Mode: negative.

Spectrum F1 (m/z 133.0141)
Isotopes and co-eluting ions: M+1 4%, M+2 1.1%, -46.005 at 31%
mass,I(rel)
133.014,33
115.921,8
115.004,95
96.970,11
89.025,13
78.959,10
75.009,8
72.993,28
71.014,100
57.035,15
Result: Composition C4H5O5-; not identified further. RT 58 s. Collision energy 60.
Peak assignments: m/z 133.014 precursor; m/z 115.004 C4H3O4- loss of H2O; m/z 89.025 C3H5O3- loss of CO2; m/z 75.009 C2H3O3- loss of C2H2O2; m/z 72.993 C2HO3- loss of C2H4O2; m/z 71.014 C3H3O2- loss of CH2O3

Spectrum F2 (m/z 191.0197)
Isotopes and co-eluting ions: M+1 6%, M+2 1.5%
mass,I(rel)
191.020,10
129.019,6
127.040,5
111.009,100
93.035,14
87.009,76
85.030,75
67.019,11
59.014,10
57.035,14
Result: [M-H]-, C6H8O7, O=C(O)CC(O)(CC(=O)O)C(=O)O, Citric acid [level 2] Stereochemistry is not determined. Class: Carboxylic acids and derivatives. RT 58 s. Collision energy 60.
Peak assignments: m/z 191.020 precursor; m/z 129.019 C5H5O4- loss of CH2O3; m/z 111.009 C5H3O3- loss of CH4O4; m/z 87.009 C3H3O3- loss of C3H4O4; m/z 85.030 C4H5O2- loss of C2H2O5; m/z 67.019 C4H3O- loss of C2H4O6; m/z 59.014 C2H3O2- acetate or sugar cross-ring ion; m/z 57.035 C3H5O- loss of C3H2O6

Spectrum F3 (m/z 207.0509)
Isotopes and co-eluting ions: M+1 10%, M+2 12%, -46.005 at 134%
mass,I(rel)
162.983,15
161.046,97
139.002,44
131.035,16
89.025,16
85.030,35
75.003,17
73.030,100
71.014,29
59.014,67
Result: Composition C7H11O7-; not identified further. RT 58 s. Collision energy 60.
Peak assignments: m/z 161.046 C6H9O5- loss of CH2O2; m/z 131.035 C5H7O4- loss of C2H4O3; m/z 89.025 C3H5O3- loss of C4H6O4; m/z 85.030 C4H5O2- loss of C3H6O5; m/z 73.030 C3H5O2- loss of C4H6O5; m/z 71.014 C3H3O2- loss of C4H8O5; m/z 59.014 C2H3O2- loss of C5H8O5

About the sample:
Sample origin: Quercus ilex
Instrument: Thermo Q Exactive Orbitrap
Sample metadata: material: leaf; treatment: combined stress (P. cinnamomi inoculation plus drought); time: day 12; method: negative mode; chromatography: Reversed phase; ACQUITY UPLC BEH C18 (100 x 2.1mm,1.7um)
Title: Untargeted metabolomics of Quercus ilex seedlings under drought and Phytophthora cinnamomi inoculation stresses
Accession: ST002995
